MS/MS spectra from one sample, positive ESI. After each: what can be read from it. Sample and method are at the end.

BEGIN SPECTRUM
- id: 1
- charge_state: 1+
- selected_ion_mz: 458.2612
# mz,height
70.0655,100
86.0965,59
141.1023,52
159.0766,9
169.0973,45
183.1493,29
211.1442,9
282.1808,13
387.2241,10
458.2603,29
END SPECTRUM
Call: C20H36N5O7+; most likely C20H35N5O7 as [M+H]+. No structure assigned. Confidence 1.00. Retention time: 7.5 min.
Fragment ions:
458.2603 precursor
387.2241 C17H31N4O6+ loss of C3H5NO
282.1808 C14H24N3O3+
211.1442 C11H19N2O2+
183.1493 C10H19N2O+
169.0973 C8H13N2O2+
159.0766 C6H11N2O3+
141.1023 C7H13N2O+
86.0965 C5H12N+
70.0655 C4H8N+

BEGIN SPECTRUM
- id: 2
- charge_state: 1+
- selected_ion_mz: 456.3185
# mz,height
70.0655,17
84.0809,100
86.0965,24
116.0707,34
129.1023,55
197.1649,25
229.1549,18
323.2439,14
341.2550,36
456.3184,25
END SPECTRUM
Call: C22H42N5O5+; most likely C22H41N5O5 as [M+H]+. No structure assigned. Confidence 0.96. Retention time: 7.5 min.
Fragment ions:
456.3184 precursor
341.2550 C17H33N4O3+
323.2439 C17H31N4O2+
229.1549 C11H21N2O3+
197.1649 C11H21N2O+
129.1023 C6H13N2O+
116.0707 C5H10NO2+
86.0965 C5H12N+
84.0809 C5H10N+
70.0655 C4H8N+
Ranked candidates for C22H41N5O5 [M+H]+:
CC(C)CC(NC(=O)C(NC(=O)C(N)CCCCN)C(C)C)C(=O)N1CCCC1C(=O)O (in silico): 9%
CCC(C)C(NC(=O)C(NC(=O)C(N)CCCCN)C(C)C)C(=O)N1CCCC1C(=O)O (in silico): 3%
other: 88%

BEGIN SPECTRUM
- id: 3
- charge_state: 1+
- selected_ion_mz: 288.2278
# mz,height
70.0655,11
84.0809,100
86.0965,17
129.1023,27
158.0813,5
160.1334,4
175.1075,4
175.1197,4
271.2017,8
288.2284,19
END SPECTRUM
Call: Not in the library, but it fragments like H-Lys-Leu-OH (CC(C)CC(NC(=O)C(N)CCCCN)C(=O)O) offset by +28.0313 = +C2H4. 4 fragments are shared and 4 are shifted. Ion C14H30N3O3+, neutral C14H29N3O3. The formula is firmer than the structure. Retention time: 7.5 min.
Fragment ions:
288.2284 precursor
271.2017 C14H27N2O3+ loss of NH3
175.1075 C7H15N2O3+
160.1334 C8H18NO2+
158.0813 C7H12NO3+
129.1023 C6H13N2O+
86.0965 C5H12N+
84.0809 C5H10N+

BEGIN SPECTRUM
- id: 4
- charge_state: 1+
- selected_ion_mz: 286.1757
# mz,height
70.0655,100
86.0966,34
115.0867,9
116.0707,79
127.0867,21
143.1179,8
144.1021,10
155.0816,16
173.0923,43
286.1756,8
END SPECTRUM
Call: C13H24N3O4+; most likely C13H23N3O4 as [M+H]+. No structure assigned. Confidence 0.95. Retention time: 7.5 min.
Fragment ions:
286.1756 precursor
173.0923 C7H13N2O3+
155.0816 C7H11N2O2+
144.1021 C7H14NO2+
143.1179 C7H15N2O+
127.0867 C6H11N2O+
116.0707 C5H10NO2+
115.0867 C5H11N2O+
86.0966 C5H12N+
70.0655 C4H8N+
Ranked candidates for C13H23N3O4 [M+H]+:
Gly-Pro-Ile, CCC(C)C(NC(=O)C1CCCN1C(=O)CN)C(=O)O: 15%
Gly-Pro-Leu, CC(C)CC(NC(=O)C1CCCN1C(=O)CN)C(=O)O: 10%
other: 75%

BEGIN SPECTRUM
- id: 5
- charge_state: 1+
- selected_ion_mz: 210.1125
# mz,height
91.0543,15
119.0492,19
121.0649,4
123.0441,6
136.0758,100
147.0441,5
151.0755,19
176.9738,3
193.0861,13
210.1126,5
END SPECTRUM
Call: Putatively Tyrosine ethyl ester (C11H15NO3, [M+H]+): CCOC(=O)C(N)Cc1ccc(O)cc1 Regioisomers cannot be ruled out by MS2. Retention time: 7.5 min.
Fragment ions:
210.1126 precursor
193.0861 C11H13O3+ loss of NH3
151.0755 C9H11O2+ loss of C2H5NO
147.0441 C9H7O2+ loss of C2H9NO
136.0758 C8H10NO+ tyrosine immonium
123.0441 C7H7O2+ loss of C4H9NO
121.0649 C8H9O+ loss of C3H7NO2
119.0492 C8H7O+ loss of C3H9NO2
91.0543 C7H7+ benzyl/tropylium

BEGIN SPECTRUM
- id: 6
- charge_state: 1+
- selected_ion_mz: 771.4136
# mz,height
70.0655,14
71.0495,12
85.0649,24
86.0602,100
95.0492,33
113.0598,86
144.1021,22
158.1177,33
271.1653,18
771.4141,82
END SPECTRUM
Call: C35H59N6O13+; most likely C35H58N6O13 as [M+H]+. No structure assigned. Class: Carboxylic acids and derivatives. Confidence 0.96. Retention time: 7.5 min.
Fragment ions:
771.4141 precursor
271.1653 C13H23N2O4+
158.1177 C8H16NO2+
144.1021 C7H14NO2+
113.0598 C6H9O2+
95.0492 C6H7O+
86.0602 C4H8NO+
85.0649 C5H9O+
71.0495 C4H7O+
70.0655 C4H8N+
Ranked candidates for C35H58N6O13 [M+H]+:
CC(=CC(=O)N(O)CCCC1N=C(O)C(CCCN(O)C(=O)C=C(C)CCOC(=O)C(CCCN(O)C(=O)C=C(C)C(O)CO)N(C)C)N=C1O)CCO (in silico): 6%
CC(=CC(=O)N(O)CCCC(C(=O)OCCC(C)=CC(=O)N(O)CCCC1N=C(O)C(CCCN(O)C(=O)C=C(CO)CCO)N=C1O)N(C)C)CCO (in silico): 6%
other: 88%

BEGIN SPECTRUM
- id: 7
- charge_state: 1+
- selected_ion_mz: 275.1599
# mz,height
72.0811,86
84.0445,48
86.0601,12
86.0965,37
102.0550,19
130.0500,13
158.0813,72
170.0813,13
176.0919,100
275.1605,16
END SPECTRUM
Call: C12H23N2O5+; most likely C12H22N2O5 as [M+H]+. No structure assigned. Confidence 0.95. Retention time: 7.5 min.
Fragment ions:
275.1605 precursor
176.0919 C7H14NO4+ loss of C5H9NO
170.0813 C8H12NO3+
158.0813 C7H12NO3+
130.0500 C5H8NO3+
102.0550 C4H8NO2+
86.0965 C5H12N+
86.0601 C4H8NO+
84.0445 C4H6NO+
72.0811 C4H10N+
Ranked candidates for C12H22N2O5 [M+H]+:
CCOC(=O)C(CCC(=O)O)NC(=O)C(N)C(C)C (in silico): 20%
other: 80%

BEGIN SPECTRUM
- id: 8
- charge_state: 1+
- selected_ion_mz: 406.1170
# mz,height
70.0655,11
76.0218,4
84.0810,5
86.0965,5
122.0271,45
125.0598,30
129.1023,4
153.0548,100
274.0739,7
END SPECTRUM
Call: Precursor ion composition C16H24NO9S+; no structure assigned. Retention time: 7.6 min.
Fragment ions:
274.0739 C11H16NO5S+
153.0548 C8H9O3+
125.0598 C7H9O2+

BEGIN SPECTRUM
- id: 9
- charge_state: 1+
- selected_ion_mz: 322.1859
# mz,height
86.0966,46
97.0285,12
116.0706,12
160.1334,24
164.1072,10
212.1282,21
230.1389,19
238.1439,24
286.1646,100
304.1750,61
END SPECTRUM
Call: C14H28NO7+; most likely C14H27NO7 as [M+H]+. No structure assigned. Confidence 0.95. Retention time: 7.7 min.
Fragment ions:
304.1750 C14H26NO6+ loss of H2O
286.1646 C14H24NO5+ loss of 2 H2O
238.1439 C13H20NO3+ loss of CH8O4
230.1389 C11H20NO4+ loss of C3H8O3
212.1282 C11H18NO3+
164.1072 C10H14NO+
160.1334 C8H18NO2+
116.0706 C5H10NO2+
97.0285 C5H5O2+
86.0966 C5H12N+
Ranked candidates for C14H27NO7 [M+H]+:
CCOC(=O)C(CC(C)C)NCC(=O)C(O)C(O)C(O)CO (in silico): 10%
other: 90%

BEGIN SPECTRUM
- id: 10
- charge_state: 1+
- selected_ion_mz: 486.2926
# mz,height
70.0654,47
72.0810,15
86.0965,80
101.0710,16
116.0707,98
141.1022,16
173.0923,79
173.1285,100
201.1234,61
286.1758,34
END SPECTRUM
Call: C22H40N5O7+; most likely C22H39N5O7 as [M+H]+. No structure assigned. Confidence 0.98. Retention time: 7.8 min.
Fragment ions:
286.1758 C13H24N3O4+
201.1234 C9H17N2O3+
173.1285 C8H17N2O2+
173.0923 C7H13N2O3+
141.1022 C7H13N2O+
116.0707 C5H10NO2+
101.0710 C4H9N2O+
86.0965 C5H12N+
72.0810 C4H10N+
70.0654 C4H8N+
Ranked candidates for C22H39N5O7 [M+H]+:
CC(C)CC(NC(=O)C(NC(=O)C(N)C(C)O)C(C)C)C(=O)NCC(=O)N1CCCC1C(=O)O (in silico): 20%
other: 80%

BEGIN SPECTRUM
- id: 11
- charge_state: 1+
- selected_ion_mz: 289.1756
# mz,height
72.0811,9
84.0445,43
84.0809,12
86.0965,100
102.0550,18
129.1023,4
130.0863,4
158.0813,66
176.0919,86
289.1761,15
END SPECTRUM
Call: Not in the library, but it fragments like Leu-Glu (CC(C)CC(N)C(=O)NC(CCC(=O)O)C(=O)O) offset by +28.0313 = +C2H4. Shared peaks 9, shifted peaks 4. Likely C13H24N2O5, observed as [M+H]+. The formula is firmer than the structure. Retention time: 7.8 min.
Fragment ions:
289.1761 precursor
176.0919 C7H14NO4+
158.0813 C7H12NO3+
130.0863 C6H12NO2+
129.1023 C6H13N2O+
102.0550 C4H8NO2+
86.0965 C5H12N+
84.0809 C5H10N+
84.0445 C4H6NO+
72.0811 C4H10N+

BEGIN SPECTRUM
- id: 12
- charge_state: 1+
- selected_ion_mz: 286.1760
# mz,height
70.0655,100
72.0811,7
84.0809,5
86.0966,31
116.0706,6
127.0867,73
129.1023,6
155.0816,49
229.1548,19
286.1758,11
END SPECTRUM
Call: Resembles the [M+H]+ spectrum of diprotin A (CCC(C)C(N)C(=O)N1CCCC1C(=O)NC(C(=O)O)C(C)CC, m/z 342.2387); the precursor differs by -C4H8. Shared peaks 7, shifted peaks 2. Ion C13H24N3O4+, neutral C13H23N3O4. Treat the relationship as a lead only. May be an in-source fragment of scan 10. Retention time: 7.9 min.
Fragment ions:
286.1758 precursor
229.1548 C11H21N2O3+ loss of C2H3NO
155.0816 C7H11N2O2+
129.1023 C6H13N2O+
127.0867 C6H11N2O+
116.0706 C5H10NO2+
86.0966 C5H12N+
84.0809 C5H10N+
72.0811 C4H10N+
70.0655 C4H8N+

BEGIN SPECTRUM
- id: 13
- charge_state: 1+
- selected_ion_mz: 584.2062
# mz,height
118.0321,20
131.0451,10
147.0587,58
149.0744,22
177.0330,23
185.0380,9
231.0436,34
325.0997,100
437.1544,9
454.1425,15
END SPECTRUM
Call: C21H38N5O10S2+; most likely C21H37N5O10S2 as [M+H]+. No structure assigned. Class: Carboxylic acids and derivatives. Confidence 0.91. Retention time: 7.9 min.
Fragment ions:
454.1425 C15H28N5O7S2+
149.0744 C5H13N2OS+
147.0587 C5H11N2OS+
131.0451 C4H7N2O3+
118.0321 C4H8NOS+
Ranked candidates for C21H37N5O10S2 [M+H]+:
CC(C)(CO)C(O)C(=O)NCCC(=O)NCCSSCC(NC(=O)CCC(N)C(=O)O)C(=O)NCC(=O)O (in silico): 20%
other: 80%

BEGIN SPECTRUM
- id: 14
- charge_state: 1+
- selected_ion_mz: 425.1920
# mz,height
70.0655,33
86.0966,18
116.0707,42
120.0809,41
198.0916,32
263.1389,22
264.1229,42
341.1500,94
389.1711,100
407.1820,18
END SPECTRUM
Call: C20H29N2O8+; most likely C20H28N2O8 as [M+H]+. No structure assigned. Confidence 0.96. Retention time: 8.0 min.
Fragment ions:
407.1820 C20H27N2O7+ loss of H2O
389.1711 C20H25N2O6+ loss of 2 H2O
341.1500 C19H21N2O4+ loss of CH8O4
264.1229 C14H18NO4+
263.1389 C14H19N2O3+
198.0916 C13H12NO+
120.0809 C8H10N+
116.0707 C5H10NO2+
86.0966 C5H12N+
70.0655 C4H8N+
Ranked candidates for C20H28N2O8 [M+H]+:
O=C(CNC(Cc1ccccc1)C(=O)N1CCCC1C(=O)O)C(O)C(O)C(O)CO (in silico): 13%
O=C(O)C1CCCN1C(=O)C(Cc1ccccc1)NCC1(O)OC(CO)C(O)C1O (in silico): 4%
other: 83%

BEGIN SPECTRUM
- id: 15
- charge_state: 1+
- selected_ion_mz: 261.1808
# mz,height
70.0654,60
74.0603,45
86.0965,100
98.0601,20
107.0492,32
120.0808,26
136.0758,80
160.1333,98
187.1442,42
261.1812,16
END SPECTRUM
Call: C12H25N2O4+; most likely C12H24N2O4 as [M+H]+. No structure assigned. Confidence 0.92. Retention time: 8.1 min.
Fragment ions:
261.1812 precursor
187.1442 C9H19N2O2+ loss of C3H6O2
160.1333 C8H18NO2+
136.0758 C8H10NO+
120.0808 C8H10N+
107.0492 C7H7O+
98.0601 C5H8NO+
86.0965 C5H12N+
74.0603 C3H8NO+
70.0654 C4H8N+
Ranked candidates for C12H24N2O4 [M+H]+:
CCOC(=O)C(NC(=O)C(N)C(C)O)C(C)CC (in silico): 19%
other: 81%

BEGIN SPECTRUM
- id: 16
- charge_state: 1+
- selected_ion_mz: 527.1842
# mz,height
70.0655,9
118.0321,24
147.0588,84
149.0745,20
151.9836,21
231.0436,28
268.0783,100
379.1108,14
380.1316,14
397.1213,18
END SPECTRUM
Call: C19H35N4O9S2+; most likely C19H34N4O9S2 as [M+H]+. No structure assigned. Class: Carboxylic acids and derivatives. Confidence 0.91. Retention time: 8.1 min.
Fragment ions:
397.1213 C13H25N4O6S2+
380.1316 C14H26N3O5S2+
149.0745 C5H13N2OS+
147.0588 C5H11N2OS+
118.0321 C4H8NOS+
70.0655 C4H8N+
Ranked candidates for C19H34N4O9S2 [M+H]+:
CC(C)(CO)C(O)C(=O)NCCC(=O)NCCSSCC(NC(=O)CCC(N)C(=O)O)C(=O)O (in silico): 21%
other: 79%

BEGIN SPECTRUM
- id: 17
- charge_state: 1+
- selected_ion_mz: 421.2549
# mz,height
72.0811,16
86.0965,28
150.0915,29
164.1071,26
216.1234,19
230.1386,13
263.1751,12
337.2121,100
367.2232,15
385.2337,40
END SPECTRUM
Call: C19H37N2O8+; most likely C19H36N2O8 as [M+H]+. No structure assigned. Confidence 0.74. Retention time: 8.2 min.
Fragment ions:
385.2337 C19H33N2O6+ loss of 2 H2O
367.2232 C19H31N2O5+ loss of 3 H2O
337.2121 C18H29N2O4+ loss of CH8O4
230.1386 C11H20NO4+
216.1234 C10H18NO4+
164.1071 C10H14NO+
150.0915 C9H12NO+
86.0965 C5H12N+
72.0811 C4H10N+

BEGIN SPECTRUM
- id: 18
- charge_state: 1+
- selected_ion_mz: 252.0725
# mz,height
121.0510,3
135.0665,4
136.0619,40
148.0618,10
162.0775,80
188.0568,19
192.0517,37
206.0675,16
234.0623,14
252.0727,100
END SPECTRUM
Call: Composition C9H10N5O4+; not identified further. Confidence 1.00. Retention time: 8.3 min.
Fragment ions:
252.0727 precursor
234.0623 C9H8N5O3+ loss of H2O
206.0675 C8H8N5O2+ loss of CH2O2
192.0517 C7H6N5O2+ loss of C2H4O2
188.0568 C8H6N5O+ loss of CH2O2 + H2O
162.0775 C7H8N5+ loss of C2H2O4
148.0618 C6H6N5+
136.0619 C5H6N5+
135.0665 C6H7N4+

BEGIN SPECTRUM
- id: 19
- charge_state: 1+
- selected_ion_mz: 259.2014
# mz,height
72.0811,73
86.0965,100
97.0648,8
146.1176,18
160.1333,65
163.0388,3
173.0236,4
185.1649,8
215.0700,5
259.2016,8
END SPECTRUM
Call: C13H27N2O3+; most likely C13H26N2O3 as [M+H]+. No structure assigned. Confidence 1.00. Retention time: 8.3 min.
Fragment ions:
259.2016 precursor
185.1649 C10H21N2O+ loss of C3H6O2
160.1333 C8H18NO2+ loss of C5H9NO
146.1176 C7H16NO2+
97.0648 C6H9O+
86.0965 C5H12N+
72.0811 C4H10N+
Ranked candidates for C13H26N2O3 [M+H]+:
CCOC(=O)C(NC(=O)C(N)C(C)C)C(C)CC (in silico): 13%
other: 87%

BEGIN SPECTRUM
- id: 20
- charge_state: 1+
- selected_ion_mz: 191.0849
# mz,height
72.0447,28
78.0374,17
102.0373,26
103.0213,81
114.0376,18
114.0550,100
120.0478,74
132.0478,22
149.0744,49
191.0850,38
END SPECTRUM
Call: Composition C7H15N2O2S+; not identified further. Confidence 1.00. Retention time: 8.3 min.
Fragment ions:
191.0850 precursor
149.0744 C5H13N2OS+ loss of C2H2O
132.0478 C5H10NOS+ loss of C2H5NO
120.0478 C4H10NOS+ loss of C3H5NO
114.0550 C5H8NO2+ loss of C2H7NS
114.0376 C5H8NS+ loss of C2H7NO2
103.0213 C4H7OS+ loss of C3H8N2O
102.0373 C4H8NS+ loss of C3H7NO2
78.0374 C2H8NS+
72.0447 C3H6NO+

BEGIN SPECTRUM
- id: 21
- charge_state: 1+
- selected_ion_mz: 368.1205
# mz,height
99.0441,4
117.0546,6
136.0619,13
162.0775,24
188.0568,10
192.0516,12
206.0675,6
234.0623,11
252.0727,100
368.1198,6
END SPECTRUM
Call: C14H18N5O7+; most likely C14H17N5O7 as [M+H]+. No structure assigned. Class: Purine nucleosides. Confidence 1.00. Retention time: 8.4 min.
Fragment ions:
368.1198 precursor
252.0727 C9H10N5O4+
234.0623 C9H8N5O3+
206.0675 C8H8N5O2+
192.0516 C7H6N5O2+
188.0568 C8H6N5O+
162.0775 C7H8N5+
136.0619 C5H6N5+
117.0546 C5H9O3+
Ranked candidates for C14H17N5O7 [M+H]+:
O=C(O)CC(Nc1ncnc2c1ncn2C1CC(O)C(CO)O1)C(=O)O (in silico): 21%
other: 79%

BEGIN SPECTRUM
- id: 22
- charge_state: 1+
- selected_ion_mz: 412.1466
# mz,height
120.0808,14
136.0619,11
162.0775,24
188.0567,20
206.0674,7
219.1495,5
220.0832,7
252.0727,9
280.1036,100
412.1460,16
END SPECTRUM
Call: C16H22N5O8+; most likely C16H21N5O8 as [M+H]+. No structure assigned. Confidence 0.97. Retention time: 8.4 min.
Fragment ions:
412.1460 precursor
280.1036 C11H14N5O4+
252.0727 C9H10N5O4+
220.0832 C9H10N5O2+
219.1495 C13H19N2O+
206.0674 C8H8N5O2+
188.0567 C8H6N5O+
162.0775 C7H8N5+
136.0619 C5H6N5+
120.0808 C8H10N+
Ranked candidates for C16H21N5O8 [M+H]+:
CCOC(=O)CC(Nc1ncnc2c1ncn2C1OC(CO)C(O)C1O)C(=O)O (in silico): 17%
CCOC(=O)C(CC(=O)O)Nc1ncnc2c1ncn2C1OC(CO)C(O)C1O (in silico): 5%
other: 78%

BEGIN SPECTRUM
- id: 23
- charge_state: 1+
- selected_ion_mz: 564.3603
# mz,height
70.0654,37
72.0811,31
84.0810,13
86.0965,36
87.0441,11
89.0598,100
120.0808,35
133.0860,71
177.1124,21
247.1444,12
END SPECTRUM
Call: Composition C24H54NO13+; not identified further. Confidence 1.00. Retention time: 8.4 min.
Fragment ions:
177.1124 C8H17O4+
133.0860 C6H13O3+
89.0598 C4H9O2+
87.0441 C4H7O2+

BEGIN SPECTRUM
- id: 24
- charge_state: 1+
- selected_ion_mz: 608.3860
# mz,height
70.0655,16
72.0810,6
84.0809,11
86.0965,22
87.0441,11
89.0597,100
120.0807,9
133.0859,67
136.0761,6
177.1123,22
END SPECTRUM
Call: Composition C26H58NO14+; not identified further. Confidence 1.00. Retention time: 8.5 min.
Fragment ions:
177.1123 C8H17O4+
133.0859 C6H13O3+
89.0597 C4H9O2+
87.0441 C4H7O2+

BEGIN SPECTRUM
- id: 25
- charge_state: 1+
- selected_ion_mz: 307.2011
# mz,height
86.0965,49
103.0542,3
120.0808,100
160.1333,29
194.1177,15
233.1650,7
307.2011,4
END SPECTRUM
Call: C17H27N2O3+; most likely C17H26N2O3 as [M+H]+. No structure assigned. Confidence 0.98. Retention time: 8.6 min.
Fragment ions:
307.2011 precursor
233.1650 C14H21N2O+ loss of C3H6O2
194.1177 C11H16NO2+
160.1333 C8H18NO2+
120.0808 C8H10N+
86.0965 C5H12N+
Ranked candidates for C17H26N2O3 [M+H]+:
CCOC(=O)C(CC(C)C)NC(=O)C(N)Cc1ccccc1 (in silico): 20%
other: 80%

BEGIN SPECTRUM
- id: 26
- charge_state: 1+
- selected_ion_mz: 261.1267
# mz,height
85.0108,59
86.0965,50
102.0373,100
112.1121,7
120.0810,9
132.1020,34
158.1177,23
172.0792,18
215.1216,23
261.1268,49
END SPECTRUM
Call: C11H21N2O3S+; most likely C11H20N2O3S as [M+H]+. No structure assigned. Class: Carboxylic acids and derivatives. Confidence 0.99. Retention time: 8.6 min.
Fragment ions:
261.1268 precursor
215.1216 C10H19N2OS+ loss of CH2O2
172.0792 C8H14NOS+ loss of C3H7NO2
158.1177 C8H16NO2+
132.1020 C6H14NO2+
120.0810 C8H10N+
112.1121 C7H14N+
102.0373 C4H8NS+
86.0965 C5H12N+
85.0108 C4H5S+

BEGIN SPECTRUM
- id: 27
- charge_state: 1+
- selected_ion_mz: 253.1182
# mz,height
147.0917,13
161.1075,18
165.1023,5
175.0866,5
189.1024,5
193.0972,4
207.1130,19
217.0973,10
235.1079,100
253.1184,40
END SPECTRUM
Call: C12H17N2O4+; most likely C12H16N2O4 as [M+H]+. No structure assigned. Confidence 0.97. Retention time: 8.7 min.
Fragment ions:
253.1184 precursor
235.1079 C12H15N2O3+ loss of H2O
217.0973 C12H13N2O2+ loss of 2 H2O
207.1130 C11H15N2O2+ loss of CH2O2
189.1024 C11H13N2O+ loss of CH2O2 + H2O
175.0866 C10H11N2O+ loss of C2H6O3
165.1023 C9H13N2O+ loss of C3H4O3
161.1075 C10H13N2+ loss of C2H4O4
147.0917 C9H11N2+
Ranked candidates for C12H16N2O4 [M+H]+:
3-ethyl-2,5-pyrazinedipropanoic acid, CCc1nc(CCC(=O)O)cnc1CCC(=O)O: 43%
Cc1nc(CCC(=O)O)c(C)nc1CCC(=O)O: 11%
O=C(O)CCCc1cnc(CCCC(=O)O)cn1 (in silico): 3%
other: 43%

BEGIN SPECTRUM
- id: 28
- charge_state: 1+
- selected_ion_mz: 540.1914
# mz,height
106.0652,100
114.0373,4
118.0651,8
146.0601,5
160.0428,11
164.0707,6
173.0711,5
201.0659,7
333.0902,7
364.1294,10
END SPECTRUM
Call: C26H30N5O6S+; most likely C26H29N5O6S as [M+H]+. No structure assigned. Confidence 0.97. Retention time: 8.8 min.
Fragment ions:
173.0711 C10H9N2O+
164.0707 C9H10NO2+
160.0428 C6H10NO2S+
146.0601 C9H8NO+
118.0651 C8H8N+
114.0373 C5H8NS+
106.0652 C7H8N+

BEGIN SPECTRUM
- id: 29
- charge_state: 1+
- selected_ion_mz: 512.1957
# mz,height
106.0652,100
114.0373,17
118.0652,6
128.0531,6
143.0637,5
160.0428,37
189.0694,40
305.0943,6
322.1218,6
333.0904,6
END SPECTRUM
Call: C25H30N5O5S+; most likely C25H29N5O5S as [M+H]+. No structure assigned. Confidence 0.92. Retention time: 8.8 min.
Fragment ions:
160.0428 C6H10NO2S+
143.0637 C6H11N2S+
128.0531 C6H10NS+
118.0652 C8H8N+
114.0373 C5H8NS+
106.0652 C7H8N+

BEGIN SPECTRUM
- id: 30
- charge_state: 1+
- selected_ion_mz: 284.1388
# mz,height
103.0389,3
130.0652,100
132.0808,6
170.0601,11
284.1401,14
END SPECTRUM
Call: cyclo(L-Trp-L-Pro), C16H17N3O2, [M+H]+, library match (level 2). SMILES O=C1NC(Cc2c[nH]c3ccccc23)C(=O)N2CCCC12. Retention time: 9.0 min.
Fragment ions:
284.1401 precursor
170.0601 C11H8NO+
132.0808 C9H10N+ (*Cc1c[nH]c2ccccc12)
130.0652 C9H8N+ indolylmethyl (quinolinium)

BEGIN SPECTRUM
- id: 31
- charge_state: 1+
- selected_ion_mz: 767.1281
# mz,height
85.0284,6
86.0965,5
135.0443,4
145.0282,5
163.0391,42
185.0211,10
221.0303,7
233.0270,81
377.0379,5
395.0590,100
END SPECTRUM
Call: Composition C30H32NaO22+; not identified further. Class: Organooxygen compounds. Confidence 0.97. Retention time: 9.1 min.
Fragment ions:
395.0590 C15H16NaO11+
233.0270 C6H10NaO8+
221.0303 C7H9O8+
185.0211 C9H6NaO3+
163.0391 C9H7O3+
145.0282 C9H5O2+
135.0443 C8H7O2+
85.0284 C4H5O2+

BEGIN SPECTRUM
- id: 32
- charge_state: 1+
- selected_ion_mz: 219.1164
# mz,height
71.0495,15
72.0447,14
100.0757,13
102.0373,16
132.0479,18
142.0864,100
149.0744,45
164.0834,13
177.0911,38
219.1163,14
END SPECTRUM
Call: C9H19N2O2S+; most likely C9H18N2O2S as [M+H]+. No structure assigned. Confidence 0.95. Retention time: 9.1 min.
Fragment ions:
219.1163 precursor
149.0744 C5H13N2OS+ loss of C4H6O
142.0864 C7H12NO2+ loss of C2H7NS
132.0479 C5H10NOS+ loss of C4H9NO
102.0373 C4H8NS+
100.0757 C5H10NO+
72.0447 C3H6NO+
71.0495 C4H7O+
Ranked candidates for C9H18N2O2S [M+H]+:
CC(C)C(=O)NCCC(=O)NCCS (in silico): 16%
N-[3-oxo-3-(2-sulfanylethylamino)propyl]butanamide, CCCC(=O)NCCC(=O)NCCS: 8%
other: 76%

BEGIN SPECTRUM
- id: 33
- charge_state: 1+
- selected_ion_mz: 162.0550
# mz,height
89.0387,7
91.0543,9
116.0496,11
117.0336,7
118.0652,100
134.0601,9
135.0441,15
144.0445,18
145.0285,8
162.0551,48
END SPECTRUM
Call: Putatively Indole-3-carboxylic acid (C9H7NO2, [M+H]+): O=C(O)c1c[nH]c2ccccc12 Regioisomers cannot be ruled out by MS2. Retention time: 9.1 min.
Fragment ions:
162.0551 precursor
144.0445 C9H6NO+ loss of H2O
134.0601 C8H8NO+ loss of CO
118.0652 C8H8N+ loss of CO2
116.0496 C8H6N+ loss of CH2O2
91.0543 C7H7+ loss of C2HNO2
89.0387 C7H5+ loss of C2H3NO2

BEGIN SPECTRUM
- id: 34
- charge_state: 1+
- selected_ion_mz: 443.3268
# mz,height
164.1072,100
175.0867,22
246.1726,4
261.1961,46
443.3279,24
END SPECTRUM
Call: Composition C27H43N2O3+; not identified further. Confidence 0.93. Retention time: 9.2 min.
Fragment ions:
443.3279 precursor
261.1961 C16H25N2O+
175.0867 C10H11N2O+
164.1072 C10H14NO+

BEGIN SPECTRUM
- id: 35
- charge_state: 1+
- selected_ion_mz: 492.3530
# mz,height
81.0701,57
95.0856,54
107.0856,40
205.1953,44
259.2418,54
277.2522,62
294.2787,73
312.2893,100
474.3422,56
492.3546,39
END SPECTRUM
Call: Tentative composition C25H50NO8+. Confidence 0.80. Retention time: 9.3 min.
Fragment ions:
492.3546 precursor
474.3422 C25H48NO7+ loss of H2O
312.2893 C19H38NO2+
294.2787 C19H36NO+
259.2418 C19H31+
205.1953 C15H25+
107.0856 C8H11+
95.0856 C7H11+
81.0701 C6H9+

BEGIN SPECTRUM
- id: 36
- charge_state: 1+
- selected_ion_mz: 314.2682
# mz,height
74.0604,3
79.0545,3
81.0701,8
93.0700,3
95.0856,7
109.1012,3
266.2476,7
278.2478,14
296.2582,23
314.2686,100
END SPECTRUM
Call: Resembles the [M+H]+ spectrum of SPB 17:1;O2 (m/z 286.2741); the precursor differs by +CO. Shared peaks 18, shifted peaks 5. Formula C18H35NO3, [M+H]+. The link is tentative. Retention time: 9.3 min.
Fragment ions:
314.2686 precursor
296.2582 C18H34NO2+ loss of H2O
278.2478 C18H32NO+ loss of 2 H2O
266.2476 C17H32NO+ loss of CH4O2
109.1012 C8H13+
95.0856 C7H11+
93.0700 C7H9+
81.0701 C6H9+
79.0545 C6H7+
74.0604 C3H8NO+

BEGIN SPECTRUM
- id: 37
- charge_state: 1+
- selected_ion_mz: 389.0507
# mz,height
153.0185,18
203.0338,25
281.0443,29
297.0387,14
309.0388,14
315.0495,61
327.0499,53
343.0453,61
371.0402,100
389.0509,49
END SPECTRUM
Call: Composition C18H13O10+; not identified further. Confidence 0.99. Retention time: 9.3 min.
Fragment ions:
389.0509 precursor
371.0402 C18H11O9+ loss of H2O
343.0453 C17H11O8+ loss of CH2O2
327.0499 C17H11O7+ loss of CH2O3
315.0495 C16H11O7+ loss of C2H2O3
309.0388 C17H9O6+ loss of CH4O4
297.0387 C16H9O6+ loss of C2H4O4
281.0443 C16H9O5+
203.0338 C11H7O4+
153.0185 C7H5O4+

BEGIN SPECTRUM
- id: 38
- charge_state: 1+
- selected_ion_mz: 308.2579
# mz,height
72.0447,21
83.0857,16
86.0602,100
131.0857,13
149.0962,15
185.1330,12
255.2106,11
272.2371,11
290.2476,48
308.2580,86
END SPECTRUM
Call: Composition C19H34NO2+; not identified further. Confidence 0.97. Retention time: 9.3 min.
Fragment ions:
308.2580 precursor
290.2476 C19H32NO+ loss of H2O
272.2371 C19H30N+ loss of 2 H2O
255.2106 C19H27+ loss of 2 H2O + NH3
149.0962 C10H13O+
131.0857 C10H11+
86.0602 C4H8NO+
83.0857 C6H11+
72.0447 C3H6NO+

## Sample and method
Source: Penicillium
MS platform: Q Exactive
Run details: time: 1 week; material: fungal Mycelia; extract: methanol-water (1:1); method: Scherzo column, positive ESI, Q Exactive
Project: Tomato Endophyte Positive Mode
MassIVE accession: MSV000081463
